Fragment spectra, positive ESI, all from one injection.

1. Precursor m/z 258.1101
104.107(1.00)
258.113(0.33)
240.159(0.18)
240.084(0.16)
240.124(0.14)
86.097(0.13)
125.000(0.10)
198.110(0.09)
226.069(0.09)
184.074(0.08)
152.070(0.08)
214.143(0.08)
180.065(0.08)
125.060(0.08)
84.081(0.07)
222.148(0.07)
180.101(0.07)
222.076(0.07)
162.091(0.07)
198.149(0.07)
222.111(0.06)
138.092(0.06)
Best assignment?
The ion is C8H21NO6P+. (p = 1.00). Retention 37 s.
Fragment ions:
  258.113: C8H21NO6P+ precursor
  184.074: C5H15NO4P+ loss of C3H6O2
  152.070: C8H10NO2+
  138.092: C8H12NO+
  125.060: C7H9O2+
  125.000: C2H6O4P+
  104.107: C5H14NO+
  86.097: C5H12N+
  84.081: C5H10N+

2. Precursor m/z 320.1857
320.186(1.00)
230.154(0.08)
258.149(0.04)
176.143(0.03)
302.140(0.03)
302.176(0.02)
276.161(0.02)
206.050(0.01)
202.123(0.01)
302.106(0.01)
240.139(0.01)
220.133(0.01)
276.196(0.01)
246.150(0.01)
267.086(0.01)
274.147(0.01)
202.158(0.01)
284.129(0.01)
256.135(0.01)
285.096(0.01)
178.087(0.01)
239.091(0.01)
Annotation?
Ion formula probably C18H26NO4+. (p = 0.85). Retention 40 s.
Fragment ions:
  320.186: C18H26NO4+ precursor
  302.176: C18H24NO3+ loss of H2O
  276.196: C17H26NO2+ loss of CO2
  276.161: C16H22NO3+ loss of C2H4O
  258.149: C16H20NO2+ loss of C2H6O2
  246.150: C15H20NO2+ loss of C3H6O2
  240.139: C16H18NO+ loss of C2H8O3
  230.154: C15H20NO+ loss of C3H6O3
  220.133: C13H18NO2+
  202.123: C13H16NO+
  178.087: C10H12NO2+
  176.143: C12H18N+

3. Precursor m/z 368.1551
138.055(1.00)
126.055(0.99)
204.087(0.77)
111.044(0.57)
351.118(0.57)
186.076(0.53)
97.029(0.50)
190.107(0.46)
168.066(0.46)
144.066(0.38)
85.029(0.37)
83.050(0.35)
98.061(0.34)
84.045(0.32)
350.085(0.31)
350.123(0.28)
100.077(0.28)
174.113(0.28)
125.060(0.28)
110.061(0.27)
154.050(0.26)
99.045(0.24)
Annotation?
Likely formula C14H25NO10 ([M+H]+, ion C14H26NO10+). (p = 0.93). Retention 52 s.
Fragment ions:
  350.123: C14H22O10+•
  204.087: C8H14NO5+
  190.107: C8H16NO4+
  186.076: C8H12NO4+
  174.113: C8H16NO3+
  168.066: C8H10NO3+
  154.050: C7H8NO3+
  144.066: C6H10NO3+
  138.055: C7H8NO2+
  126.055: C6H8NO2+
  125.060: C7H9O2+
  111.044: C6H7O2+
  110.061: C6H8NO+
  100.077: C5H10NO+
  99.045: C5H7O2+
  98.061: C5H8NO+
  97.029: C5H5O2+
  85.029: C4H5O2+
  84.045: C4H6NO+
  83.050: C5H7O+

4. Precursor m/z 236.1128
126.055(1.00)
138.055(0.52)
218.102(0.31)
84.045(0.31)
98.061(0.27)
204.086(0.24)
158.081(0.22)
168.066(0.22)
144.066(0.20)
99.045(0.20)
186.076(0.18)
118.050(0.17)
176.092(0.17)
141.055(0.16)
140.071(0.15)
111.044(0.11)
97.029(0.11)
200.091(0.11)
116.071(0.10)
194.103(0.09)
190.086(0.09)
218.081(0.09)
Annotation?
Likely formula C9H17NO6 ([M+H]+, ion C9H18NO6+). Class: Organooxygen compounds. (p = 0.90). Retention 52 s.
Fragment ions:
  204.086: C8H14NO5+ loss of CH4O
  200.091: C9H14NO4+ loss of 2 H2O
  194.103: C7H16NO5+ loss of C2H2O
  186.076: C8H12NO4+ loss of CH6O2
  176.092: C7H14NO4+ loss of C2H4O2
  168.066: C8H10NO3+ loss of CH8O3
  158.081: C7H12NO3+ loss of C2H6O3
  144.066: C6H10NO3+ loss of C3H8O3
  141.055: C7H9O3+ loss of C2H9NO3
  140.071: C7H10NO2+ loss of C2H8O4
  138.055: C7H8NO2+ loss of C2H10O4
  126.055: C6H8NO2+
  118.050: C4H8NO3+
  116.071: C5H10NO2+
  111.044: C6H7O2+
  99.045: C5H7O2+
  98.061: C5H8NO+
  97.029: C5H5O2+
  84.045: C4H6NO+

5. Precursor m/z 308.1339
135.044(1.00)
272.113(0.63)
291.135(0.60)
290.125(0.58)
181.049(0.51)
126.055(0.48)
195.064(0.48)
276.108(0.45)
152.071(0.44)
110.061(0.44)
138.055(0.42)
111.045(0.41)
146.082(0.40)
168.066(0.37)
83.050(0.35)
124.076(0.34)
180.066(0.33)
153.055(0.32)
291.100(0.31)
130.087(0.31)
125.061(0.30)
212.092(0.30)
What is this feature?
Likely formula C12H21NO8 ([M+H]+, ion C12H22NO8+). (p = 0.96). Retention 53 s.
Fragment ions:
  276.108: C11H18NO7+ loss of CH4O
  272.113: C12H18NO6+ loss of 2 H2O
  212.092: C10H14NO4+ loss of C2H8O4
  181.049: C9H9O4+
  180.066: C9H10NO3+
  168.066: C8H10NO3+
  153.055: C8H9O3+
  152.071: C8H10NO2+
  146.082: C6H12NO3+
  138.055: C7H8NO2+
  135.044: C8H7O2+
  130.087: C6H12NO2+
  126.055: C6H8NO2+
  125.061: C7H9O2+
  124.076: C7H10NO+
  111.045: C6H7O2+
  110.061: C6H8NO+
  83.050: C5H7O+

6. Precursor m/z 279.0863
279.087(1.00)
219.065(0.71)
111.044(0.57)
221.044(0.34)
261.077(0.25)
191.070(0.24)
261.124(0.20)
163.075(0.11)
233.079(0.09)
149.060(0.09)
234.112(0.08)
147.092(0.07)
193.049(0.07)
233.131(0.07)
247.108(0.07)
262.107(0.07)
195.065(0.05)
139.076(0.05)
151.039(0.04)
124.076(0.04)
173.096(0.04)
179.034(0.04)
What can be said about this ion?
The ion is C14H15O6+. (p = 1.00). Retention 185 s.
Fragment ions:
  279.087: C14H15O6+ precursor
  261.077: C14H13O5+ loss of H2O
  221.044: C11H9O5+ loss of C3H6O
  219.065: C12H11O4+ loss of C2H4O2
  195.065: C10H11O4+ loss of C4H4O2
  193.049: C10H9O4+ loss of C4H6O2
  191.070: C11H11O3+ loss of C3H4O3
  179.034: C9H7O4+
  163.075: C10H11O2+
  151.039: C8H7O3+
  149.060: C9H9O2+
  139.076: C8H11O2+
  111.044: C6H7O2+

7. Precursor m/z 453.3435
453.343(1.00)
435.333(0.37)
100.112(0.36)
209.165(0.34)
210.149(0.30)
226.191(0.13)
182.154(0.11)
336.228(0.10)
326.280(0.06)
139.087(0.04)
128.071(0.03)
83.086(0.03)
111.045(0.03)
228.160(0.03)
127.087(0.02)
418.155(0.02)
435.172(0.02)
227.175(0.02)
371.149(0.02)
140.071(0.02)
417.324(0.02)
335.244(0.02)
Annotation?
The ion is C24H45N4O4+. Class: Lactams. (p = 1.00). Retention 282 s.
Fragment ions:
  453.343: C24H45N4O4+ precursor
  435.333: C24H43N4O3+ loss of H2O
  417.324: C24H41N4O2+ loss of 2 H2O
  336.228: C18H30N3O3+
  335.244: C18H31N4O2+
  326.280: C18H36N3O2+
  228.160: C12H22NO3+
  227.175: C12H23N2O2+
  226.191: C12H24N3O+
  210.149: C12H20NO2+
  209.165: C12H21N2O+
  182.154: C11H20NO+
  140.071: C7H10NO2+
  139.087: C7H11N2O+
  128.071: C6H10NO2+
  127.087: C6H11N2O+
  111.045: C6H7O2+
  100.112: C6H14N+
  83.086: C6H11+

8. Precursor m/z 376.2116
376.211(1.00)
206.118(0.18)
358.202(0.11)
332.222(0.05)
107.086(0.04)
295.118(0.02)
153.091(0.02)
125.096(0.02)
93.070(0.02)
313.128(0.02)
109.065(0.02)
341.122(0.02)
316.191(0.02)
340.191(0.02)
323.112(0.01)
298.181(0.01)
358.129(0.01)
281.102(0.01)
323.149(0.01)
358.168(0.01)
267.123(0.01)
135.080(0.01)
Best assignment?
Likely formula C21H29NO5 ([M+H]+, ion C21H30NO5+). (p = 0.75). Retention 300 s.
Fragment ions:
  376.211: C21H30NO5+ precursor
  358.202: C21H28NO4+ loss of H2O
  340.191: C21H26NO3+ loss of 2 H2O
  332.222: C20H30NO3+ loss of CO2
  316.191: C19H26NO3+ loss of C2H4O2
  298.181: C19H24NO2+ loss of C2H6O3
  267.123: C14H19O5+
  206.118: C12H16NO2+
  153.091: C9H13O2+
  135.080: C9H11O+
  125.096: C8H13O+
  109.065: C7H9O+
  107.086: C8H11+
  93.070: C7H9+

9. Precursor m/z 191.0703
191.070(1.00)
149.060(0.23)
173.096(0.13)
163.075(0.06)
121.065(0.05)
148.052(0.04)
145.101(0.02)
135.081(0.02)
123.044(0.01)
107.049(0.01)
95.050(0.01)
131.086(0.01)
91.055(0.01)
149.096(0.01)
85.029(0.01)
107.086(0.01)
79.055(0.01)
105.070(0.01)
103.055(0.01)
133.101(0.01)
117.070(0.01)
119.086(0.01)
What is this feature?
The ion is C11H11O3+. (p = 1.00). Retention 441 s.
Fragment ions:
  191.070: C11H11O3+ precursor
  163.075: C10H11O2+ loss of CO
  149.060: C9H9O2+ loss of C2H2O
  148.052: C9H8O2+•
  135.081: C9H11O+ loss of C2O2
  123.044: C7H7O2+ loss of C4H4O
  121.065: C8H9O+ loss of C3H2O2
  107.086: C8H11+ loss of C3O3
  107.049: C7H7O+ loss of C4H4O2
  95.050: C6H7O+ loss of C5H4O2
  91.055: C7H7+
  85.029: C4H5O2+
  79.055: C6H7+

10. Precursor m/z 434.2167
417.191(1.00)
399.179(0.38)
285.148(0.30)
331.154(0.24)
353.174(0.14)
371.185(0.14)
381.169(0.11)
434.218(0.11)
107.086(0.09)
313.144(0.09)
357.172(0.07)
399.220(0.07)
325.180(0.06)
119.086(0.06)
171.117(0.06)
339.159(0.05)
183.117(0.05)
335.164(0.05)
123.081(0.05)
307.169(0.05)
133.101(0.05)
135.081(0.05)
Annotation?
Likely formula C23H28O7 ([M+NH4]+, ion C23H32NO7+). (p = 0.97). Retention 463 s.
Fragment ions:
  434.218: C23H32NO7+ precursor
  417.191: C23H29O7+ loss of NH3
  371.185: C22H27O5+ loss of CH5NO2
  339.159: C21H23O4+ loss of C2H9NO3
  331.154: C19H23O5+
  325.180: C21H25O3+
  313.144: C19H21O4+
  307.169: C21H23O2+
  285.148: C18H21O3+
  183.117: C14H15+
  171.117: C13H15+
  135.081: C9H11O+
  133.101: C10H13+
  123.081: C8H11O+
  119.086: C9H11+
  107.086: C8H11+

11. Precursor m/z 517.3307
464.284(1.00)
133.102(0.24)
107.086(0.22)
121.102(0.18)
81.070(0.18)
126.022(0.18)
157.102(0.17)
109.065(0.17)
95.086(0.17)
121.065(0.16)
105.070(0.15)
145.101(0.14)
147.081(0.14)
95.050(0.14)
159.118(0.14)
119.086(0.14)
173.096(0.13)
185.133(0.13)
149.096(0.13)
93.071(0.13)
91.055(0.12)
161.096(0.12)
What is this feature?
Likely formula C26H45NO6S ([M+NH4]+, ion C26H49N2O6S+). Class: Steroids and steroid derivatives. (p = 1.00). Retention 471 s.
Fragment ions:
  464.284: C26H42NO4S+ loss of 2 H2O + NH3
  185.133: C14H17+
  161.096: C11H13O+
  159.118: C12H15+
  149.096: C10H13O+
  147.081: C10H11O+
  133.102: C10H13+
  126.022: C2H8NO3S+
  121.102: C9H13+
  121.065: C8H9O+
  119.086: C9H11+
  109.065: C7H9O+
  107.086: C8H11+
  105.070: C8H9+
  95.086: C7H11+
  95.050: C6H7O+
  93.071: C7H9+
  91.055: C7H7+
  81.070: C6H9+
Candidates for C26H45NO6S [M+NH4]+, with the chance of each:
  0.30 Taurodeoxycholic acid, CC(CCC(=O)NCCS(=O)(=O)O)C1CCC2C3CCC4CC(O)CCC4(C)C3CC(O)C12C
  0.05 CC(CCC(=O)NCCS(=O)(=O)O)C1CCC2C1C(C)CC1C2C(O)CC2CC(O)CCC21C
  0.04 CC(CCC(=O)NCCS(=O)(=O)O)C1CCC2C3C(O)CC4CCCCC4(C)C3CC(O)C12C
  0.61 other

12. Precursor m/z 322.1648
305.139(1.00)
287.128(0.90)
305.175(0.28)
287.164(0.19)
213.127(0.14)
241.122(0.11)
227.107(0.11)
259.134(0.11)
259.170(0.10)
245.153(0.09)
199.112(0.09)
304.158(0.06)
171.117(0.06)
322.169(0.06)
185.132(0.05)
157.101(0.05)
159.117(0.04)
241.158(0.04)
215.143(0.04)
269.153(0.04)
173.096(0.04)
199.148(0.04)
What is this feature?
The ion is C17H24NO5+. (p = 1.00). Retention 500 s.
Fragment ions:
  322.169: C17H24NO5+ precursor
  305.139: C17H21O5+ loss of NH3
  287.128: C17H19O4+ loss of H2O + NH3
  259.134: C16H19O3+ loss of CH5NO2
  245.153: C16H21O2+ loss of CH3NO3
  241.122: C16H17O2+ loss of CH7NO3
  227.107: C15H15O2+ loss of C2H9NO3
  215.143: C15H19O+
  213.127: C15H17O+
  199.112: C14H15O+
  185.132: C14H17+
  171.117: C13H15+
  159.117: C12H15+

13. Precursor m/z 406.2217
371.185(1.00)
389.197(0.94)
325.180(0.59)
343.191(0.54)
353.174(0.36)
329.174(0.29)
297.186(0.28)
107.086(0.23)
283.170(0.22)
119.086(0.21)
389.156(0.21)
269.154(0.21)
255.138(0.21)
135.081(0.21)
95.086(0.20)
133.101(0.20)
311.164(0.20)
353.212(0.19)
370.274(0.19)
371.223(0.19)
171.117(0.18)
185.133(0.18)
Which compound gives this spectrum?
Likely formula C22H28O6 ([M+NH4]+, ion C22H32NO6+). (p = 0.95). Retention 513 s.
Fragment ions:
  389.197: C22H29O6+ loss of NH3
  371.185: C22H27O5+ loss of H2O + NH3
  343.191: C21H27O4+ loss of CH5NO2
  325.180: C21H25O3+ loss of CH7NO3
  311.164: C20H23O3+ loss of C2H9NO3
  297.186: C20H25O2+
  283.170: C19H23O2+
  269.154: C18H21O2+
  255.138: C17H19O2+
  185.133: C14H17+
  171.117: C13H15+
  135.081: C9H11O+
  133.101: C10H13+
  119.086: C9H11+
  107.086: C8H11+
  95.086: C7H11+

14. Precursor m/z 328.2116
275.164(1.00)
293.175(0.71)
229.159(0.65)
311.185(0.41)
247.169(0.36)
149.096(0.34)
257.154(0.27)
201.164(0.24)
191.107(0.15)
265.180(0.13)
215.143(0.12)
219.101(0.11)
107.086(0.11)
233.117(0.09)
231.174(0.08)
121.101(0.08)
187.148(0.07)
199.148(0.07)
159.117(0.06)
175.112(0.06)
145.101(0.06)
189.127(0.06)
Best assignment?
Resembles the [M+NH4]+ spectrum of Isolactarorufin (CC1(C)CC2C(C1)C(C)(O)C13CC1(COC3=O)C2O, m/z 284.1856); the precursor differs by +C2H4O. (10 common, 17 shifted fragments) That gives C17H26O5 ([M+NH4]+). The link is tentative. Retention 540 s.
Fragment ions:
  311.185: C17H27O5+ loss of NH3
  293.175: C17H25O4+ loss of H2O + NH3
  275.164: C17H23O3+ loss of 2 H2O + NH3
  265.180: C16H25O3+ loss of CH5NO2
  257.154: C17H21O2+ loss of H9NO3
  247.169: C16H23O2+ loss of CH7NO3
  229.159: C16H21O+ loss of CH9NO4
  215.143: C15H19O+
  175.112: C12H15O+
  159.117: C12H15+
  149.096: C10H13O+
  121.101: C9H13+
  107.086: C8H11+

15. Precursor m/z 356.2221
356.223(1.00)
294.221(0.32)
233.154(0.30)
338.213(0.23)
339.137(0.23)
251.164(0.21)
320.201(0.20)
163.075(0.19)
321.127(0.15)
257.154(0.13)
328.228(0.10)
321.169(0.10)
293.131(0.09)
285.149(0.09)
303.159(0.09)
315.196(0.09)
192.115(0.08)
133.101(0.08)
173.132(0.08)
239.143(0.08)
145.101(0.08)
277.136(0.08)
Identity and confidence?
The ion is C22H30NO3+. (p = 0.99). Retention 547 s.
Fragment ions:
  356.223: C22H30NO3+ precursor
  338.213: C22H28NO2+ loss of H2O
  328.228: C21H30NO2+ loss of CO
  315.196: C20H27O3+ loss of C2H3N
  294.221: C21H28N+ loss of CH2O3
  285.149: C18H21O3+ loss of C4H9N
  257.154: C17H21O2+ loss of C5H9NO
  251.164: C15H23O3+
  239.143: C17H19O+
  233.154: C15H21O2+
  192.115: C12H16O2+•
  173.132: C13H17+
  163.075: C10H11O2+
  133.101: C10H13+

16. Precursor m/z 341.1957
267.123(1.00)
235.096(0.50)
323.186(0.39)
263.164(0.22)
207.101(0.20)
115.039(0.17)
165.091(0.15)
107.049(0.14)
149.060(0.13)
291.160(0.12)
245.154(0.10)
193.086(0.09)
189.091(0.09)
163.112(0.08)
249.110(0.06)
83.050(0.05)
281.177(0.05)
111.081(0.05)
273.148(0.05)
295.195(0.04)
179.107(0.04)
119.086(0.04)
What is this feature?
The ion is C18H29O6+. (p = 0.99). Retention 560 s.
Fragment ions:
  323.186: C18H27O5+ loss of H2O
  291.160: C17H23O4+ loss of CH6O2
  267.123: C14H19O5+ loss of C4H10O
  263.164: C16H23O3+ loss of C2H6O3
  245.154: C16H21O2+ loss of C2H8O4
  207.101: C12H15O3+
  193.086: C11H13O3+
  179.107: C11H15O2+
  165.091: C10H13O2+
  163.112: C11H15O+
  149.060: C9H9O2+
  115.039: C5H7O3+
  111.081: C7H11O+
  107.049: C7H7O+
  83.050: C5H7O+

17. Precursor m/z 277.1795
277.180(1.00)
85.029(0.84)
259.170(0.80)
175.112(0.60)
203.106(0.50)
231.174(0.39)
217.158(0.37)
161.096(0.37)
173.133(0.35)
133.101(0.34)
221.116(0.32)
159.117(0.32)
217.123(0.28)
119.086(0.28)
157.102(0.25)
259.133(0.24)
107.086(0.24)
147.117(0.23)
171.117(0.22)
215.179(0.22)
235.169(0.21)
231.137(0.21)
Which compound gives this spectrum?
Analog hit: parthenolide | C=C1C(=O)OC2C1CCC(C)=CCCC1(C)OC21 | [M+H]+ | delta +28.0313 | +C2H4. 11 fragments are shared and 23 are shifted. Ion C17H25O3+, neutral C17H24O3. The formula is firmer than the structure. Retention 576 s.
Fragment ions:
  277.180: C17H25O3+ precursor
  259.170: C17H23O2+ loss of H2O
  231.174: C16H23O+ loss of CH2O2
  217.123: C14H17O2+ loss of C3H8O
  215.179: C16H23+ loss of CH2O3
  175.112: C12H15O+
  173.133: C13H17+
  171.117: C13H15+
  161.096: C11H13O+
  159.117: C12H15+
  147.117: C11H15+
  133.101: C10H13+
  119.086: C9H11+
  107.086: C8H11+

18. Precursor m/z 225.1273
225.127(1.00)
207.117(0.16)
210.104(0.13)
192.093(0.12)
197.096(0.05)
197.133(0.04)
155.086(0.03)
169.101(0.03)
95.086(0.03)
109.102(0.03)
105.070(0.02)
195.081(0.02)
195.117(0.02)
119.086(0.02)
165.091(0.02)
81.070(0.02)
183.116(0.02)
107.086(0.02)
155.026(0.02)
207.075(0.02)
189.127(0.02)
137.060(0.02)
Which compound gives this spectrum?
The ion is C16H17O+. (p = 0.99). Retention 588 s.
Fragment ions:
  225.127: C16H17O+ precursor
  210.104: C15H14O+•
  207.117: C16H15+ loss of H2O
  197.133: C15H17+ loss of CO
  197.096: C14H13O+ loss of C2H4
  195.117: C15H15+ loss of CH2O
  195.081: C14H11O+ loss of C2H6
  192.093: C15H12+•
  183.116: C14H15+ loss of C2H2O
  169.101: C13H13+ loss of C3H4O
  155.086: C12H11+ loss of C4H6O
  119.086: C9H11+
  109.102: C8H13+
  107.086: C8H11+
  105.070: C8H9+
  95.086: C7H11+
  81.070: C6H9+

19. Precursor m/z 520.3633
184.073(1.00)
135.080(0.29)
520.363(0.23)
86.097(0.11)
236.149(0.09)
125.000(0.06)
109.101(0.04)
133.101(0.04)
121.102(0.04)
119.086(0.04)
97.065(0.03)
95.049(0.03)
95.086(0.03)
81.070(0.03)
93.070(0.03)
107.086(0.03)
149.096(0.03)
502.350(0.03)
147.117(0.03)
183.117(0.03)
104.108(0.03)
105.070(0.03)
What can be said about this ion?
Precursor ion composition C30H50NO6+; no structure assigned. Retention 597 s.
Fragment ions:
  520.363: C30H50NO6+ precursor
  236.149: C10H22NO5+
  184.073: C9H12O4+•
  135.080: C9H11O+
  133.101: C10H13+
  121.102: C9H13+
  109.101: C8H13+
  86.097: C5H12N+

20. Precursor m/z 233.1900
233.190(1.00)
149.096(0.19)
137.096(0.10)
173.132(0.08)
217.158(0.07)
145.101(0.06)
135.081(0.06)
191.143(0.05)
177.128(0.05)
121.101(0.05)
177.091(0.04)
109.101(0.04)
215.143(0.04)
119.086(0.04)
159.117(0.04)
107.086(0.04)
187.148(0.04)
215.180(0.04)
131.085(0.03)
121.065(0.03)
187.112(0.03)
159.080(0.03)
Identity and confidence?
The ion is C16H25O+. (p = 0.99). Retention 624 s.
Fragment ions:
  233.190: C16H25O+ precursor
  215.180: C16H23+ loss of H2O
  191.143: C13H19O+ loss of C3H6
  187.148: C14H19+ loss of C2H6O
  177.128: C12H17O+ loss of C4H8
  173.132: C13H17+ loss of C3H8O
  159.117: C12H15+ loss of C4H10O
  149.096: C10H13O+ loss of C6H12
  137.096: C9H13O+ loss of C7H12
  135.081: C9H11O+ loss of C7H14
  131.085: C10H11+
  121.101: C9H13+
  121.065: C8H9O+
  119.086: C9H11+
  109.101: C8H13+
  107.086: C8H11+

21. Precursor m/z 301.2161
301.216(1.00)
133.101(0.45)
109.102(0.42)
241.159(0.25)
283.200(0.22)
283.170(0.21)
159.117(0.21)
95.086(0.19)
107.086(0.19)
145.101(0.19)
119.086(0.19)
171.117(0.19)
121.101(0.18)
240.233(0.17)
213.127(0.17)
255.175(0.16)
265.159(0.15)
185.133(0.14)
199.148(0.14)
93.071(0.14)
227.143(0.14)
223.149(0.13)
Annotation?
The ion is C20H29O2+. (p = 1.00). Retention 629 s.
Fragment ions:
  301.216: C20H29O2+ precursor
  255.175: C18H23O+ loss of C2H6O
  241.159: C17H21O+ loss of C3H8O
  227.143: C16H19O+ loss of C4H10O
  223.149: C17H19+ loss of C3H10O2
  213.127: C15H17O+ loss of C5H12O
  199.148: C15H19+
  185.133: C14H17+
  171.117: C13H15+
  159.117: C12H15+
  133.101: C10H13+
  121.101: C9H13+
  119.086: C9H11+
  109.102: C8H13+
  107.086: C8H11+
  95.086: C7H11+
  93.071: C7H9+

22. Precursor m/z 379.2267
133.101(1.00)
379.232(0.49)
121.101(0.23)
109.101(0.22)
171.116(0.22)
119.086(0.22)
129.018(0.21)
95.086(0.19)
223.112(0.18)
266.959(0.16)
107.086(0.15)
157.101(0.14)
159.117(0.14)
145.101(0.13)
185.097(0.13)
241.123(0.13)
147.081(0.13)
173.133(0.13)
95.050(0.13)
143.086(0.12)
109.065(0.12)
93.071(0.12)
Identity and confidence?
The ion is C25H31O3+. (p = 0.99). Retention 632 s.
Fragment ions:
  379.232: C25H31O3+ precursor
  241.123: C16H17O2+
  223.112: C16H15O+
  185.097: C13H13O+
  173.133: C13H17+
  171.116: C13H15+
  159.117: C12H15+
  147.081: C10H11O+
  143.086: C11H11+
  133.101: C10H13+
  121.101: C9H13+
  119.086: C9H11+
  109.101: C8H13+
  109.065: C7H9O+
  107.086: C8H11+
  95.086: C7H11+
  95.050: C6H7O+
  93.071: C7H9+

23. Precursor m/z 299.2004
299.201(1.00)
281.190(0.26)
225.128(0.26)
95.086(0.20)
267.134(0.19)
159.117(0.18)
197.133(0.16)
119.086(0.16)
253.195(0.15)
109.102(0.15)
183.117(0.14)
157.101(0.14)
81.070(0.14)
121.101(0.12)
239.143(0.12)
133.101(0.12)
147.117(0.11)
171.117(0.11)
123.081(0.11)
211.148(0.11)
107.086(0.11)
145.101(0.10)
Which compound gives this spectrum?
The ion is C20H27O2+. (p = 1.00). Retention 635 s.
Fragment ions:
  299.201: C20H27O2+ precursor
  281.190: C20H25O+ loss of H2O
  253.195: C19H25+ loss of CH2O2
  239.143: C17H19O+ loss of C3H8O
  225.128: C16H17O+ loss of C4H10O
  211.148: C16H19+ loss of C4H8O2
  197.133: C15H17+
  183.117: C14H15+
  171.117: C13H15+
  159.117: C12H15+
  147.117: C11H15+
  133.101: C10H13+
  123.081: C8H11O+
  121.101: C9H13+
  119.086: C9H11+
  109.102: C8H13+
  107.086: C8H11+
  95.086: C7H11+
  81.070: C6H9+

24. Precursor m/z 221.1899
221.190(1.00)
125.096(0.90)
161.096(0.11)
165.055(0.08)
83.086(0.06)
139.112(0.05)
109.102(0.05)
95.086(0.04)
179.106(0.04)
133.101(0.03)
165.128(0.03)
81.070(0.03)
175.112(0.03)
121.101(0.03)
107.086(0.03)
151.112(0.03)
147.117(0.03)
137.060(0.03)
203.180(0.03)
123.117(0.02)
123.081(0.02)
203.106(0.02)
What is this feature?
The ion is C15H25O+. (p = 1.00). Retention 635 s.
Fragment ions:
  221.190: C15H25O+ precursor
  139.112: C9H15O+ loss of C6H10
  125.096: C8H13O+ loss of C7H12
  109.102: C8H13+
  95.086: C7H11+
  83.086: C6H11+

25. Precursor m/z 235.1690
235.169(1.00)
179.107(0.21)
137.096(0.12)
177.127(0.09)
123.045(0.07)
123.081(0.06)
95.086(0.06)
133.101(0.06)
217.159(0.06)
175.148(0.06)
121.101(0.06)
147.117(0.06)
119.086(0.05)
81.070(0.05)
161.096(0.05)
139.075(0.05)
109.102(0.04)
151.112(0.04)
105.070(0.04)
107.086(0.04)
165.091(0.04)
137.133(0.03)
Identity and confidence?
Likely formula C15H22O2 ([M+H]+, ion C15H23O2+). (p = 0.84). Retention 639 s.
Fragment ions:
  235.169: C15H23O2+ precursor
  217.159: C15H21O+ loss of H2O
  179.107: C11H15O2+ loss of C4H8
  177.127: C12H17O+ loss of C3H6O
  175.148: C13H19+ loss of C2H4O2
  165.091: C10H13O2+ loss of C5H10
  161.096: C11H13O+ loss of C4H10O
  151.112: C10H15O+ loss of C5H8O
  147.117: C11H15+ loss of C4H8O2
  139.075: C8H11O2+ loss of C7H12
  137.133: C10H17+ loss of C5H6O2
  137.096: C9H13O+ loss of C6H10O
  133.101: C10H13+
  123.081: C8H11O+
  123.045: C7H7O2+
  121.101: C9H13+
  119.086: C9H11+
  109.102: C8H13+
  107.086: C8H11+
  105.070: C8H9+
  95.086: C7H11+
  81.070: C6H9+
Candidates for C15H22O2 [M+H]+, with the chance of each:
  0.15 3,5-Ditert-butyl-4-hydroxybenzaldehyde, CC(C)(C)c1cc(C=O)cc(C(C)(C)C)c1O
  0.85 other

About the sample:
Source given for the study: environmental samples
Mass spectrometer: Q Exactive
Preparation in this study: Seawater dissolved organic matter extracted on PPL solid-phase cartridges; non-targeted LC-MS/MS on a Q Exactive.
Extract: PPL solid-phase extraction
Material: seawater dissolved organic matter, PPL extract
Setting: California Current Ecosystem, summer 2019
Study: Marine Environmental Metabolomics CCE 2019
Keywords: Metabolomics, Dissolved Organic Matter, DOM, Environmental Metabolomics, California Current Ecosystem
